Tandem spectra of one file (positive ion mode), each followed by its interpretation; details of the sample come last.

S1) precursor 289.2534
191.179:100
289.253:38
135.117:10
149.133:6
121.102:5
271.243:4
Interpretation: The ion is C20H33O+. Retention 2.1 min.
Peak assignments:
  121.102 = C9H13+ (C11H20O lost)
  135.117 = C10H15+ (C10H18O lost)
  149.133 = C11H17+ (C9H16O lost)
  191.179 = C14H23+ (C6H10O lost)
  271.243 = C20H31+ (H2O lost)
  289.253 = C20H33O+ precursor

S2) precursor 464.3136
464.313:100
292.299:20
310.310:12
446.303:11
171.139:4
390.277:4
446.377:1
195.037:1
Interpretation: Lipid LPE O-18:2 (C23H46NO6P, [M+H]+); chains and positions are not fixed. Retention 2.1 min.
Peak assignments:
  171.139 = C10H19O2+
  292.299 = C20H38N+ (C3H9O6P lost)
  310.310 = C20H40NO+ (C3H7O5P lost)
  390.277 = C20H41NO4P+ (C3H6O2 lost)
  446.303 = C23H45NO5P+ (H2O lost)
  464.313 = C23H47NO6P+ precursor

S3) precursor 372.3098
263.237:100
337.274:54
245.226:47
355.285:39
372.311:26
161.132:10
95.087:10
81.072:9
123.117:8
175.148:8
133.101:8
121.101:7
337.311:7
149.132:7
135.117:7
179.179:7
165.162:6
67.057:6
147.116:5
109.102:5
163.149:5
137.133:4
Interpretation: The ion is C21H42NO4+. Likely class: Fatty Acyls. Retention 2.2 min.
Peak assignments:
  109.102 = C8H13+
  121.101 = C9H13+
  123.117 = C9H15+
  133.101 = C10H13+
  135.117 = C10H15+
  137.133 = C10H17+
  147.116 = C11H15+
  161.132 = C12H17+
  163.149 = C12H19+
  175.148 = C13H19+ (C8H23NO4 lost)
  179.179 = C13H23+ (C8H19NO4 lost)
  245.226 = C18H29+ (C3H13NO4 lost)
  263.237 = C18H31O+ (C3H11NO3 lost)
  337.274 = C21H37O3+ (H2O + NH3 lost)
  355.285 = C21H39O4+ (NH3 lost)
  372.311 = C21H42NO4+ precursor

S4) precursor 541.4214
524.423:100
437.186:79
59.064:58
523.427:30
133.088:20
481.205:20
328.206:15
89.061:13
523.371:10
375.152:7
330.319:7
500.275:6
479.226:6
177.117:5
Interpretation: No confident match or formula. Retention 2.4 min.

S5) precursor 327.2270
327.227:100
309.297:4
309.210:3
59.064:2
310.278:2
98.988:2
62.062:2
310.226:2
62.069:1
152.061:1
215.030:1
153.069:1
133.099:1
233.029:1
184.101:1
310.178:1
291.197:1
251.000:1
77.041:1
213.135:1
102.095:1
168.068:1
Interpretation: Unassigned. Retention 2.4 min.

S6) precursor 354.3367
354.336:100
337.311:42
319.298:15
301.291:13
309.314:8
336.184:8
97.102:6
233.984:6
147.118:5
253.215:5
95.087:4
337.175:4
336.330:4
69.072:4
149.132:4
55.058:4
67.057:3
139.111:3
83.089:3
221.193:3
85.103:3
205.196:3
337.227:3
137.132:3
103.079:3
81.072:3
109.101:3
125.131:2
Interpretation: The ion is C22H44NO2+. Retention 2.4 min.
Peak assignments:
  97.102 = C7H13+
  109.101 = C8H13+
  137.132 = C10H17+
  149.132 = C11H17+
  301.291 = C22H37+ (2 H2O + NH3 lost)
  337.311 = C22H41O2+ (NH3 lost)
  354.336 = C22H44NO2+ precursor

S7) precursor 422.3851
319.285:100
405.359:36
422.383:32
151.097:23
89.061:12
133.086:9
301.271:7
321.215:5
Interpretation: C23H52NO5+; most likely C23H48O5 as [M+NH4]+. No structure assigned. Likely class: Organooxygen compounds. Retention 2.7 min.
Peak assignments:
  151.097 = C6H15O4+
  319.285 = C18H39O4+ (C5H13NO lost)
  405.359 = C23H49O5+ (NH3 lost)
  422.383 = C23H52NO5+ precursor

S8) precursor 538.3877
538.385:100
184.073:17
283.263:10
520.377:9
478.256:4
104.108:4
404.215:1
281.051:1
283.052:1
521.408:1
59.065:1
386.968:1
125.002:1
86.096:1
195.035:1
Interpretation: Level 3: LPC 19:0 | C27H56NO7P | [M+H]+. Retention 2.8 min.
Peak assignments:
  86.096 = C5H12N+
  104.108 = C5H14NO+
  184.073 = C5H15NO4P+
  283.263 = C18H35O2+
  520.377 = C27H55NO6P+ (H2O lost)
  538.385 = C27H57NO7P+ precursor

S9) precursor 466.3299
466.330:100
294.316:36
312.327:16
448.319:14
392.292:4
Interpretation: C23H49NO6P+; most likely C23H48NO6P as [M+H]+. No structure assigned. Likely class: Glycerophospholipids. Retention 2.8 min.
Peak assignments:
  294.316 = C20H40N+ (C3H9O6P lost)
  312.327 = C20H42NO+ (C3H7O5P lost)
  392.292 = C20H43NO4P+ (C3H6O2 lost)
  448.319 = C23H47NO5P+ (H2O lost)
  466.330 = C23H49NO6P+ precursor

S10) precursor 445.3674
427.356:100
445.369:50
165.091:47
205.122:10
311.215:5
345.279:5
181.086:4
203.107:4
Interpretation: The ion is C29H49O3+. Likely class: Prenol lipids. Retention 3.0 min.
Peak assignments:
  165.091 = C10H13O2+
  181.086 = C10H13O3+
  203.107 = C13H15O2+
  205.122 = C13H17O2+
  345.279 = C23H37O2+ (C6H12O lost)
  427.356 = C29H47O2+ (H2O lost)
  445.369 = C29H49O3+ precursor

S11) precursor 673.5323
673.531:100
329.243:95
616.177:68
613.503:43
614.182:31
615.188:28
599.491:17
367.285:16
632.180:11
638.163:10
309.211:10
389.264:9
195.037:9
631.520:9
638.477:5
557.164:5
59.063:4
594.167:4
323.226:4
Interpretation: Unassigned. Retention 3.2 min.

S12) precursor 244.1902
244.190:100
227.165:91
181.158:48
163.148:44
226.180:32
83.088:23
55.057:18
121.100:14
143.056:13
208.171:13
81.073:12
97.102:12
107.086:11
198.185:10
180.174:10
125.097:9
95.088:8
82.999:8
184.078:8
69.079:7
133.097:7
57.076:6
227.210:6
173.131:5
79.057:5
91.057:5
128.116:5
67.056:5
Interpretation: The ion is C13H26NO3+. Retention 3.2 min.
Peak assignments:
  97.102 = C7H13+ (C6H13NO3 lost)
  107.086 = C8H11+ (C5H15NO3 lost)
  125.097 = C8H13O+ (C5H13NO2 lost)
  163.148 = C12H19+ (CH7NO3 lost)
  181.158 = C12H21O+ (CH5NO2 lost)
  198.185 = C12H24NO+ (CH2O2 lost)
  208.171 = C13H22NO+ (2 H2O lost)
  226.180 = C13H24NO2+ (H2O lost)
  227.165 = C13H23O3+ (NH3 lost)
  244.190 = C13H26NO3+ precursor
Possible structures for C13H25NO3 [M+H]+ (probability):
  11% 13-amino-13-oxotridecanoic acid, NC(=O)CCCCCCCCCCCC(=O)O (in silico)
  89% not listed

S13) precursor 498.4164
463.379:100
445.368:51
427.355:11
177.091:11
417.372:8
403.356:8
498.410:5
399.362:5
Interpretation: C29H56NO5+; most likely C29H52O5 as [M+NH4]+. No structure assigned. Retention 3.2 min.
Peak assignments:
  177.091 = C11H13O2+
  399.362 = C28H47O+ (CH9NO4 lost)
  403.356 = C27H47O2+ (C2H9NO3 lost)
  417.372 = C28H49O2+ (CH7NO3 lost)
  445.368 = C29H49O3+ (2 H2O + NH3 lost)
  463.379 = C29H51O4+ (H2O + NH3 lost)

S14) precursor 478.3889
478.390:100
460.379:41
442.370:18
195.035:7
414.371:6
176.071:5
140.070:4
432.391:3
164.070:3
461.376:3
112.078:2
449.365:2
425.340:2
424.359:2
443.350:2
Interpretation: The ion is C29H52NO4+. Retention 3.3 min.
Peak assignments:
  140.070 = C7H10NO2+
  164.070 = C9H10NO2+
  176.071 = C10H10NO2+
  424.359 = C29H46NO+ (3 H2O lost)
  442.370 = C29H48NO2+ (2 H2O lost)
  449.365 = C28H49O4+ (CH3N lost)
  460.379 = C29H50NO3+ (H2O lost)
  478.390 = C29H52NO4+ precursor

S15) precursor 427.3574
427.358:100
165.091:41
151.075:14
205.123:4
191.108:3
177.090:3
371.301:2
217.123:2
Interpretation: The ion is C29H47O2+. Likely class: Prenol lipids. Retention 3.4 min.
Peak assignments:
  151.075 = C9H11O2+
  165.091 = C10H13O2+
  205.123 = C13H17O2+
  217.123 = C14H17O2+
  427.358 = C29H47O2+ precursor
Possible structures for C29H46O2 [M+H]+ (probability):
  45% CC(C)=CCCC(C)=CCCC(C)CCCC1(C)CCc2c(C)c(O)c(C)c(C)c2O1
  5% CCCCCC=CCC=CCCCCCCCC1(C)CCc2cc(O)c(C)c(C)c2O1
  3% C=CC(C(C)CCC=C(C)CCCC(C)C)C1(C)CCc2c(C)c(O)c(C)c(C)c2O1
  47% not listed

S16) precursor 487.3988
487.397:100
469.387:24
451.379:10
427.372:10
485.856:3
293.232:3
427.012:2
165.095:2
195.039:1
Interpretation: Unknown. Retention 3.4 min.

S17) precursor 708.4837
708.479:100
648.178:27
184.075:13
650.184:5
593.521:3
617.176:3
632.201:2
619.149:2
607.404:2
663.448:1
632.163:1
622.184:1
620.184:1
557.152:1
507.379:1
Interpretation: Unknown. Retention 3.4 min.

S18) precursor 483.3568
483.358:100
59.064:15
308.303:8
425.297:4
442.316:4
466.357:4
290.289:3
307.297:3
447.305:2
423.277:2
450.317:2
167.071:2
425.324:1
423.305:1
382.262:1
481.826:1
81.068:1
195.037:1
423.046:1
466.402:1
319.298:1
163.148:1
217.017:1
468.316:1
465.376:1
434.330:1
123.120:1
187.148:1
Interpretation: Not annotated. Retention 3.4 min.

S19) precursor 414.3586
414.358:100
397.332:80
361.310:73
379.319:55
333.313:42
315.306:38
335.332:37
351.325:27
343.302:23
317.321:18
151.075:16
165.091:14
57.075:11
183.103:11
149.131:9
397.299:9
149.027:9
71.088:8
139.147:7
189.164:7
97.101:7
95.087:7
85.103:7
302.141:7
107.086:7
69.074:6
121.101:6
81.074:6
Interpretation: C24H48NO4+; most likely C24H44O4 as [M+NH4]+. No structure assigned. Retention 3.5 min.
Peak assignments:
  97.101 = C7H13+
  107.086 = C8H11+
  121.101 = C9H13+
  151.075 = C9H11O2+
  165.091 = C10H13O2+
  189.164 = C14H21+
  315.306 = C23H39+ (CH9NO4 lost)
  317.321 = C23H41+ (CH7NO4 lost)
  335.332 = C23H43O+ (CH5NO3 lost)
  343.302 = C24H39O+ (H9NO3 lost)
  351.325 = C23H43O2+ (CH5NO2 lost)
  361.310 = C24H41O2+ (2 H2O + NH3 lost)
  397.332 = C24H45O4+ (NH3 lost)
  414.358 = C24H48NO4+ precursor

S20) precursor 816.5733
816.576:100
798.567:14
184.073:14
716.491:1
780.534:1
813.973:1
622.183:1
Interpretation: Unknown. Retention 3.6 min.

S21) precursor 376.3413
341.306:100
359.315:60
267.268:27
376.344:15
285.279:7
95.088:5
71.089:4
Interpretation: C21H46NO4+; most likely C21H42O4 as [M+NH4]+. No structure assigned. Likely class: Glycerolipids. Retention 3.6 min.
Peak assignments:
  267.268 = C18H35O+ (C3H11NO3 lost)
  285.279 = C18H37O2+ (C3H9NO2 lost)
  341.306 = C21H41O3+ (H2O + NH3 lost)
  359.315 = C21H43O4+ (NH3 lost)
  376.344 = C21H46NO4+ precursor

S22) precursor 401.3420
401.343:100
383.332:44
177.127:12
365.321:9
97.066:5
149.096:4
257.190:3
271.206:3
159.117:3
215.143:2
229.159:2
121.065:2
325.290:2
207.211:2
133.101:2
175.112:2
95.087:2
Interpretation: The ion is C27H45O2+. Likely class: Steroids and steroid derivatives. Retention 3.6 min.
Peak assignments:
  121.065 = C8H9O+
  133.101 = C10H13+
  149.096 = C10H13O+
  159.117 = C12H15+
  175.112 = C12H15O+
  177.127 = C12H17O+
  207.211 = C15H27+ (C12H18O2 lost)
  215.143 = C15H19O+ (C12H26O lost)
  229.159 = C16H21O+ (C11H24O lost)
  257.190 = C18H25O+ (C9H20O lost)
  271.206 = C19H27O+ (C8H18O lost)
  325.290 = C24H37+ (C3H8O2 lost)
  365.321 = C27H41+ (2 H2O lost)
  383.332 = C27H43O+ (H2O lost)
  401.343 = C27H45O2+ precursor

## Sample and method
Species: Homo sapiens
Material: white subcutaneous adipose tissue
Method: QTOF positive mode
Title: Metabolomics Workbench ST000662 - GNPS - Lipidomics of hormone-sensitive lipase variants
